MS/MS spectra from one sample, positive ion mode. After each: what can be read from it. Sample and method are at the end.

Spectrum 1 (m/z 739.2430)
545.1625 = 0.278 <C25H30NaO12+>
559.1783 = 0.042 <C26H32NaO12+>
577.1885 = 1.000 <C26H34NaO13+>
739.2427 = 0.719 <C32H44NaO18+ precursor>
What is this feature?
C32H44NaO18+; most likely C32H44O18 as [M+Na]+. No structure assigned. Class: Saccharolipids. Confidence 0.98. tR 4.6 min.
Structure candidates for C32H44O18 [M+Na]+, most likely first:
  CC=C1C(OC2OC(CO)C(O)C(O)C2O)OC=C(C(=O)OC)C1CC(=O)OCC1OC(OCCc2ccc(OC)c(O)c2)C(O)C(O)C1O (in silico) 14%
  not listed 86%

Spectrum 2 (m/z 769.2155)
140.0726 = 0.042
413.0808 = 0.076
445.1101 = 0.769 <C20H22NaO10+>
456.0573 = 0.043
575.1368 = 0.046 <C25H28NaO14+>
607.1611 = 1.000 <C26H32NaO15+>
769.2117 = 0.584 <C32H42NaO20+ precursor>
Best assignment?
C32H42NaO20+; most likely C32H42O20 as [M+Na]+. No structure assigned. Confidence 0.92. tR 4.5 min.
Structure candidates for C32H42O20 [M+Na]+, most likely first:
  COC(=O)CC1C(C(=O)OC)=COC(OC2OC(CO)C(O)C(O)C2O)C1=CCOC(=O)c1ccc(OC2OC(CO)C(O)C(O)C2O)c(OC)c1 (in silico) 18%
  not listed 82%

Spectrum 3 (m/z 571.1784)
185.0421 = 0.061 <C6H10NaO5+>
333.0786 = 0.026 <C11H18NaO10+>
335.0941 = 0.026 <C11H20NaO10+>
408.1180 = 0.030 <C21H21NaO7+•>
409.1251 = 0.103 <C21H22NaO7+>
427.1345 = 0.008 <C21H24NaO8+>
541.1731 = 0.008
571.1796 = 1.000 <C27H32NaO12+ precursor>
Which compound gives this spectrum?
C27H32NaO12+; most likely C27H32O12 as [M+Na]+. No structure assigned. Confidence 0.99. tR 4.8 min.

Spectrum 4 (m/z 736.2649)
151.0388 = 0.247 <C8H7O3+>
165.0545 = 1.000 <C9H9O3+>
193.0494 = 0.184 <C10H9O4+>
211.0591 = 0.042 <C10H11O5+>
225.0754 = 0.244 <C11H13O5+>
295.0807 = 0.050 <C14H15O7+>
317.1016 = 0.068 <C17H17O6+>
369.1183 = 0.042 <C17H21O9+>
What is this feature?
C31H46NO19+; most likely C31H42O19 as [M+NH4]+. No structure assigned. Confidence 0.99. tR 3.9 min.

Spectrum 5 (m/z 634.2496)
167.0700 = 0.040 <C9H11O3+>
276.1227 = 0.511 <C15H18NO4+>
351.1212 = 0.050 <C21H19O5+>
442.1859 = 0.300 <C24H28NO7+>
454.1858 = 0.971 <C25H28NO7+>
472.1964 = 0.719 <C25H30NO8+>
634.2489 = 1.000 <C31H40NO13+ precursor>
Best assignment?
Ion formula probably C31H40NO13+. Confidence 0.73. tR 1.9 min.

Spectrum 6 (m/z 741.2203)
334.7480 = 0.096
334.7850 = 0.082
362.9652 = 0.044 <C5H8NaO17+>
497.2823 = 0.043
529.1313 = 0.129 <C24H26NaO12+>
547.1392 = 0.164
570.1177 = 0.044
579.1672 = 1.000 <C25H32NaO14+>
741.2193 = 0.570 <C31H42NaO19+ precursor>
Identity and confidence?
Ion formula C31H42NaO19+; adduct and structure open. Confidence 0.96. tR 3.9 min.

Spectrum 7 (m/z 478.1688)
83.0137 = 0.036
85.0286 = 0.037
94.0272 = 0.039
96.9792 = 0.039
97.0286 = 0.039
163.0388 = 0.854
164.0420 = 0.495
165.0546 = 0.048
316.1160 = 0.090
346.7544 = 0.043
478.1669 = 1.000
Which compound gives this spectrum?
Unassigned. tR 4.0 min.

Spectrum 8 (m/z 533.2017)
107.0493 = 0.043
161.0595 = 0.116 <C10H9O2+>
167.0701 = 1.000 <C9H11O3+>
175.0752 = 0.258 <C11H11O2+>
187.0751 = 0.271 <C12H11O2+>
191.0701 = 0.124 <C11H11O3+>
199.0750 = 0.099 <C13H11O2+>
281.1170 = 0.096 <C18H17O3+>
289.0850 = 0.049 <C19H13O3+>
309.1118 = 0.156 <C19H17O4+>
321.1116 = 0.135 <C20H17O4+>
341.1378 = 0.318 <C20H21O5+>
353.1377 = 0.151 <C21H21O5+>
Best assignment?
Level 3: related to the [M+H-H2O]+ ion of Dehydrodiconiferyl alcohol 4-O-beta-D-glucopyranoside, COc1cc(C2Oc3c(OC)cc(C=CCO)cc3C2CO)ccc1OC1OC(CO)C(O)C(O)C1O, with +CH2O (+30.0106 Da). Ion formula C27H33O11+. Treat the relationship as a lead only. tR 4.4 min.

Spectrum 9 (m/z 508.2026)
85.0289 = 0.178 <C4H5O2+>
97.0287 = 0.043
127.0390 = 0.077 <C6H7O3+>
139.0389 = 0.043
145.0493 = 0.174 <C6H9O4+>
167.0701 = 1.000 <C9H11O3+>
329.1230 = 0.071 <C15H21O8+>
Annotation?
Level 3: related to the [M+NH4]+ ion of Orcinol gentiobioside, Cc1cc(O)cc(OC2OC(COC3OC(CO)C(O)C(O)C3O)C(O)C(O)C2O)c1, with +C2H2O (+42.0106 Da). Likely C21H30O13, observed as [M+NH4]+. The formula is firmer than the structure. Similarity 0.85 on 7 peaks. tR 4.0 min.

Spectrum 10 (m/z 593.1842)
265.0677 = 0.049 <C11H14NaO6+>
399.1044 = 0.337 <C19H20NaO8+>
413.1200 = 0.125 <C20H22NaO8+>
415.1356 = 0.107 <C20H24NaO8+>
431.1307 = 1.000 <C20H24NaO9+>
593.1832 = 0.970 <C26H34NaO14+ precursor>
What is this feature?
C26H34NaO14+; most likely C26H34O14 as [M+Na]+. No structure assigned. Confidence 0.98. tR 4.9 min.
Structure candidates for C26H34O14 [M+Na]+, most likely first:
  2''-Methoxy-(S)-oleuropein, CC=C1C(OC2OC(CO)C(O)C(O)C2O)OC=C(C(=O)OC)C1CC(=O)OCC(OC)c1ccc(O)c(O)c1 24%
  not listed 76%

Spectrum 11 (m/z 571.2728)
121.0650 = 0.018 <C8H9O+>
165.0540 = 0.015 <C9H9O3+>
199.0221 = 0.015 <C6H8NaO6+>
261.1812 = 0.018
263.1976 = 0.056 <C15H28NaO2+>
279.1894 = 0.017
331.0630 = 0.224 <C11H16NaO10+>
333.0784 = 0.371 <C11H18NaO10+>
334.8486 = 0.018
334.8809 = 0.020
335.0942 = 0.016 <C11H20NaO10+>
571.2704 = 1.000 <C26H44NaO12+ precursor>
What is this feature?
C26H44NaO12+; most likely C26H44O12 as [M+Na]+. No structure assigned. Confidence 0.95. tR 4.9 min.

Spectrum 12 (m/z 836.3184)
121.0648 = 0.150 <C8H9O+>
151.0388 = 0.202 <C8H7O3+>
165.0545 = 1.000 <C9H9O3+>
193.0494 = 0.137 <C10H9O4+>
207.0650 = 0.065 <C11H11O4+>
225.0755 = 0.193 <C11H13O5+>
271.0960 = 0.046 <C16H15O4+>
331.1172 = 0.053 <C18H19O6+>
345.1328 = 0.144 <C19H21O6+>
Best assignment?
C36H54NO21+; most likely C36H50O21 as [M+NH4]+. No structure assigned. Class: Prenol lipids. Confidence 0.97. tR 4.5 min.

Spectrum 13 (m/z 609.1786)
281.0622 = 0.045 <C11H14NaO7+>
415.0988 = 0.133 <C19H20NaO9+>
429.1159 = 0.052 <C20H22NaO9+>
431.1302 = 0.084 <C20H24NaO9+>
447.1257 = 0.910 <C20H24NaO10+>
609.1780 = 1.000 <C26H34NaO15+ precursor>
What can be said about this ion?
C26H34NaO15+; most likely C26H34O15 as [M+Na]+. No structure assigned. Confidence 0.99. tR 4.4 min.

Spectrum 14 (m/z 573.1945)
185.0417 = 0.020 <C6H10NaO5+>
263.1977 = 0.007 <C15H28NaO2+>
333.0786 = 0.117 <C11H18NaO10+>
335.0944 = 0.035 <C11H20NaO10+>
410.1323 = 0.017 <C21H23NaO7+•>
411.1408 = 0.052 <C21H24NaO7+>
573.1934 = 1.000 <C27H34NaO12+ precursor>
Best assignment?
C27H34NaO12+; most likely C27H34O12 as [M+Na]+. No structure assigned. Confidence 0.99. tR 4.7 min.

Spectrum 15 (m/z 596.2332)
85.0289 = 0.078 <C4H5O2+>
137.0596 = 0.224 <C8H9O2+>
145.0646 = 0.095 <C10H9O+>
151.0388 = 0.307 <C8H7O3+>
187.0752 = 0.153 <C12H11O2+>
189.0907 = 0.105 <C12H13O2+>
203.0700 = 0.444 <C12H11O3+>
205.0857 = 0.354 <C12H13O3+>
233.0805 = 1.000 <C13H13O4+>
311.1272 = 0.132 <C19H19O4+>
321.1115 = 0.105 <C20H17O4+>
327.1223 = 0.181 <C19H19O5+>
339.1221 = 0.224 <C20H19O5+>
357.1328 = 0.201 <C20H21O6+>
Which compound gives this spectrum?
[M+NH4]+, C28H34O13, COc1cc(C2OCC3(OC(C)=O)C(c4ccc(OC5OC(CO)C(O)C(O)C5O)c(OC)c4)OCC23)ccc1O, 8-Hydroxypinoresinol-acetat [level 2] Isomers are not excluded. tR 4.7 min.

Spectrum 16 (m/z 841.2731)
647.1936 = 0.158 <C29H36NaO15+>
679.2199 = 1.000 <C30H40NaO16+>
841.2725 = 0.961 <C36H50NaO21+ precursor>
Annotation?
C36H50NaO21+; most likely C36H50O21 as [M+Na]+. No structure assigned. Confidence 0.97. tR 4.5 min.

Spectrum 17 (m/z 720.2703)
121.0648 = 0.129 <C8H9O+>
137.0595 = 0.184 <C8H9O2+>
151.0387 = 0.333 <C8H7O3+>
165.0544 = 1.000 <C9H9O3+>
193.0494 = 0.203 <C10H9O4+>
207.0649 = 0.047 <C11H11O4+>
225.0754 = 0.255 <C11H13O5+>
347.1134 = 0.052 <C18H19O7+>
361.1283 = 0.067 <C19H21O7+>
Best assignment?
[M+NH4]+ of C31H42O18: Neonuezhenide, CC=C1C(OC2OC(CO)C(O)C(O)C2O)OC=C(C(=O)OC)C1CC(=O)OCC1OC(OCCc2ccc(O)c(O)c2)C(O)C(O)C1O, or an isomer much like it. Class: Prenol lipids. Confidence 0.94. tR 4.3 min.
Structure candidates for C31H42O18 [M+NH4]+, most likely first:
  CC=C1C(OC2OC(CO)C(O)C(O)C2O)OC=C(C(=O)OC)C1CC(=O)OCCc1ccc(O)c(OC2OC(CO)C(O)C(O)C2O)c1 15%
  CC=C1C(OC2OC(CO)C(O)C(O)C2O)OC=C(C(=O)OC)C1CC(=O)OCCc1ccc(OC2OC(CO)C(O)C(O)C2O)c(O)c1 8%
  Neonuezhenide, CC=C1C(OC2OC(CO)C(O)C(O)C2O)OC=C(C(=O)OC)C1CC(=O)OCC1OC(OCCc2ccc(O)c(O)c2)C(O)C(O)C1O 4%
  not listed 73%

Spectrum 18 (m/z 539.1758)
123.0441 = 0.077 <C7H7O2+>
137.0596 = 0.060 <C8H9O2+>
151.0388 = 0.443 <C8H7O3+>
153.0544 = 0.078 <C8H9O3+>
165.0545 = 1.000 <C9H9O3+>
183.0651 = 0.059 <C9H11O4+>
193.0493 = 0.160 <C10H9O4+>
207.0649 = 0.048 <C11H11O4+>
211.0595 = 0.050 <C10H11O5+>
225.0754 = 0.299 <C11H13O5+>
285.0754 = 0.064 <C16H13O5+>
317.1017 = 0.061 <C17H17O6+>
Identity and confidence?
Ion formula C25H31O13+; adduct and structure open. Confidence 0.98. tR 4.4 min.

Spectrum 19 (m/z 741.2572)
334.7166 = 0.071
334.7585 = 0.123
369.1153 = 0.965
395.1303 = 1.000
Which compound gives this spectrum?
Unassigned. tR 2.7 min.

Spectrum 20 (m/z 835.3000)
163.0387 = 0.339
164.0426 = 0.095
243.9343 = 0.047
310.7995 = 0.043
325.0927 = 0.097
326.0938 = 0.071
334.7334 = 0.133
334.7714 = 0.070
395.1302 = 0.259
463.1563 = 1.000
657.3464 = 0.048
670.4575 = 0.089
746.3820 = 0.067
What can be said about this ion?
Unknown. tR 3.6 min.

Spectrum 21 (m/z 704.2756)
151.0388 = 0.334 <C8H7O3+>
165.0544 = 1.000 <C9H9O3+>
193.0493 = 0.186 <C10H9O4+>
207.0650 = 0.065 <C11H11O4+>
211.0597 = 0.053 <C10H11O5+>
225.0754 = 0.302 <C11H13O5+>
295.0805 = 0.044 <C14H15O7+>
369.1174 = 0.078 <C17H21O9+>
Which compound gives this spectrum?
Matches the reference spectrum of Nuezhenide. Formula C31H42O17, ion [M+NH4]+, structure CC=C1C(OC2OC(CO)C(O)C(O)C2O)OC=C(C(=O)OC)C1CC(=O)OCC1OC(OCCc2ccc(O)cc2)C(O)C(O)C1O. No standard was run, so an isomer is possible. tR 4.5 min.

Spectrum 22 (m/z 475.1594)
121.0648 = 1.000 <C8H9O+>
127.0391 = 0.046 <C6H7O3+>
145.0645 = 0.116 <C10H9O+>
151.0388 = 0.218 <C8H7O3+>
163.0751 = 0.210 <C10H11O2+>
175.0389 = 0.047 <C10H7O3+>
187.0752 = 0.057 <C12H11O2+>
193.0495 = 0.062 <C10H9O4+>
229.0854 = 0.051 <C14H13O3+>
271.0962 = 0.081 <C16H15O4+>
283.1174 = 0.082 <C14H19O6+>
313.1069 = 0.071 <C18H17O5+>
433.1493 = 0.077 <C22H25O9+ (C2H2O lost)>
What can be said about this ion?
Ion formula C24H27O10+; adduct and structure open. Confidence 0.93. tR 4.5 min.

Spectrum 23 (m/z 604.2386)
321.1122 = 0.045 <C20H17O4+>
412.1744 = 0.130 <C23H26NO6+>
424.1749 = 0.730 <C24H26NO6+>
442.1856 = 0.213 <C24H28NO7+>
574.2254 = 0.046
586.2275 = 0.104 <C30H36NO11+ (H2O lost)>
604.2380 = 1.000 <C30H38NO12+ precursor>
Identity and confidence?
Ion formula probably C30H38NO12+. Confidence 0.85. tR 3.7 min.

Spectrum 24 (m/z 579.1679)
167.0700 = 0.111 <C9H11O3+>
203.0522 = 0.045 <C6H12NaO6+>
265.0677 = 0.055 <C11H14NaO6+>
385.0885 = 0.351 <C18H18NaO8+>
387.1424 = 0.074
399.1042 = 0.116 <C19H20NaO8+>
401.1200 = 0.104 <C19H22NaO8+>
417.1141 = 1.000 <C19H22NaO9+>
579.1655 = 0.990 <C25H32NaO14+ precursor>
Best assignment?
C25H32NaO14+; most likely C25H32O14 as [M+Na]+. No structure assigned. Confidence 0.99. tR 4.4 min.
Structure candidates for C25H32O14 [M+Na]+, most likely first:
  CC=C1C(OC2OC(CO)C(O)C(O)C2O)OC=C(C(=O)OC)C1CC(=O)OCC(O)c1ccc(O)c(O)c1 9%
  10-Hydroxyoleuropein, COC(=O)C1=COC(OC2OC(CO)C(O)C(O)C2O)C(=CCO)C1CC(=O)OCCc1ccc(O)c(O)c1 9%
  not listed 82%

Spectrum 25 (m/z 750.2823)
151.0388 = 0.285 <C8H7O3+>
165.0545 = 1.000 <C9H9O3+>
193.0492 = 0.191 <C10H9O4+>
207.0646 = 0.056 <C11H11O4+>
211.0596 = 0.058 <C10H11O5+>
225.0752 = 0.245 <C11H13O5+>
295.0812 = 0.064 <C14H15O7+>
317.1020 = 0.100 <C17H17O6+>
337.0911 = 0.043 <C16H17O8+>
369.1188 = 0.046 <C17H21O9+>
Which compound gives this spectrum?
C32H48NO19+; most likely C32H44O19 as [M+NH4]+. No structure assigned. Class: Prenol lipids. Confidence 0.98. tR 4.2 min.

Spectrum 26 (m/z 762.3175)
161.0596 = 0.444 <C10H9O2+>
180.0864 = 0.063 <C6H14NO5+>
193.0858 = 1.000 <C11H13O3+>
211.0962 = 0.148 <C11H15O4+>
Identity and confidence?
C34H52NO18+; most likely C34H48O18 as [M+NH4]+. No structure assigned. Confidence 0.99. tR 3.5 min.

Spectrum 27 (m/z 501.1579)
275.0524 = 0.092 <C12H12NaO6+>
291.0832 = 0.074 <C13H16NaO6+>
307.0783 = 0.727 <C13H16NaO7+>
317.0835 = 0.053 <C11H18NaO9+>
321.0933 = 0.065 <C14H18NaO7+>
323.1099 = 0.065 <C14H20NaO7+>
339.1045 = 0.887 <C14H20NaO8+>
469.1310 = 0.351 <C19H26NaO12+ (CH4O lost)>
501.1551 = 1.000 <C20H30NaO13+ precursor>
Identity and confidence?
C20H30NaO13+; most likely C20H30O13 as [M+Na]+. No structure assigned. Class: Prenol lipids. Confidence 0.99. tR 4.2 min.

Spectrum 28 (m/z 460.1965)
87.0445 = 0.044 <C4H7O2+>
121.0649 = 0.130 <C8H9O+>
178.0860 = 0.039 <C10H12NO2+>
222.0758 = 0.073 <C11H12NO4+>
264.1226 = 0.043 <C14H18NO4+>
290.1018 = 0.043 <C15H16NO5+>
308.1123 = 0.794 <C15H18NO6+>
322.1279 = 0.042 <C16H20NO6+>
428.1699 = 0.043 <C23H26NO7+ (CH4O lost)>
460.1960 = 1.000 <C24H30NO8+ precursor>
Identity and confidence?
Ion formula probably C24H30NO8+. Another ion of the same compound would help confirm this. Confidence 0.75. tR 4.7 min.

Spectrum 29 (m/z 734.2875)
151.0388 = 0.320 <C8H7O3+>
165.0545 = 1.000 <C9H9O3+>
193.0494 = 0.177 <C10H9O4+>
207.0650 = 0.063 <C11H11O4+>
211.0598 = 0.049 <C10H11O5+>
225.0754 = 0.292 <C11H13O5+>
295.0810 = 0.069
369.1175 = 0.074 <C17H21O9+>
Which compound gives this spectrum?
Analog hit: Neonuezhenide | CC=C1C(OC2OC(CO)C(O)C(O)C2O)OC=C(C(=O)OC)C1CC(=O)OCC1OC(OCCc2ccc(O)c(O)c2)C(O)C(O)C1O | [M+NH4]+ | delta +14.0157 | +CH2. Likely C32H44O18, observed as [M+NH4]+. Reads as one more CH2 (methylated form or homolog). Treat the relationship as a lead only. tR 4.6 min.

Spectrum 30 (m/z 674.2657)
121.0649 = 0.136 <C8H9O+>
151.0388 = 0.170 <C8H7O3+>
165.0545 = 1.000 <C9H9O3+>
193.0493 = 0.117 <C10H9O4+>
207.0648 = 0.047 <C11H11O4+>
225.0756 = 0.151 <C11H13O5+>
271.0957 = 0.049 <C16H15O4+>
345.1336 = 0.062 <C19H21O6+>
What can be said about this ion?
C30H44NO16+; most likely C30H40O16 as [M+NH4]+. No structure assigned. Confidence 0.98. tR 4.9 min.

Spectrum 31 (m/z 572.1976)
123.0441 = 0.041 <C7H7O2+>
151.0388 = 0.342 <C8H7O3+>
165.0545 = 1.000 <C9H9O3+>
169.0493 = 0.338 <C8H9O4+>
193.0494 = 0.220 <C10H9O4+>
207.0651 = 0.040 <C11H11O4+>
225.0753 = 0.087 <C11H13O5+>
301.0702 = 0.293 <C16H13O6+>
Which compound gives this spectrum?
C25H34NO14+; most likely C25H30O14 as [M+NH4]+. No structure assigned. Confidence 0.99. tR 4.9 min.

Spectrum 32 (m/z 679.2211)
99.8504 = 0.022
121.0649 = 0.054 <C8H9O+>
165.0542 = 0.057 <C9H9O3+>
242.9399 = 0.026
317.0855 = 0.040 <C13H17O9+>
333.0787 = 0.205 <C11H18NaO10+>
335.0940 = 0.116 <C11H20NaO10+>
353.0989 = 0.054 <C18H18NaO6+>
360.7228 = 0.022
369.1313 = 0.056 <C19H22NaO6+>
385.1245 = 0.094 <C19H22NaO7+>
445.4906 = 0.024
547.1773 = 0.039
679.2197 = 1.000 <C30H40NaO16+ precursor>
Identity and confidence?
Level 3: related to the [M+Na]+ ion of Excelside b, CC=C1C(OC2OC(COC3OC(CO)C(O)C(O)C3O)C(O)C(O)C2O)OC=C(C(=O)OC)C1CC(=O)OCCc1ccc(O)cc1, with -CH2O (-30.0106 Da). So [M+Na]+ of C30H40O16. The scaffold is a hypothesis. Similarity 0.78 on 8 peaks. tR 4.9 min.

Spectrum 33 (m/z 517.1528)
82.9326 = 0.072
99.8517 = 0.060
260.1460 = 0.055
272.0365 = 0.059
307.0784 = 0.094 <C13H16NaO7+>
323.0732 = 0.818 <C13H16NaO8+>
334.7268 = 0.158
334.7661 = 0.115
355.0990 = 0.957 <C14H20NaO9+>
485.1251 = 1.000 <C19H26NaO13+ (CH4O lost)>
487.0098 = 0.061
493.2135 = 0.061
517.1512 = 0.722 <C20H30NaO14+ precursor>
Best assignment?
C20H30NaO14+; most likely C20H30O14 as [M+Na]+. No structure assigned. Confidence 0.95. tR 3.6 min.

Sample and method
Organism or sample type: Fraxinus pennsylvanica
MS platform: Orbitrap Fusion
This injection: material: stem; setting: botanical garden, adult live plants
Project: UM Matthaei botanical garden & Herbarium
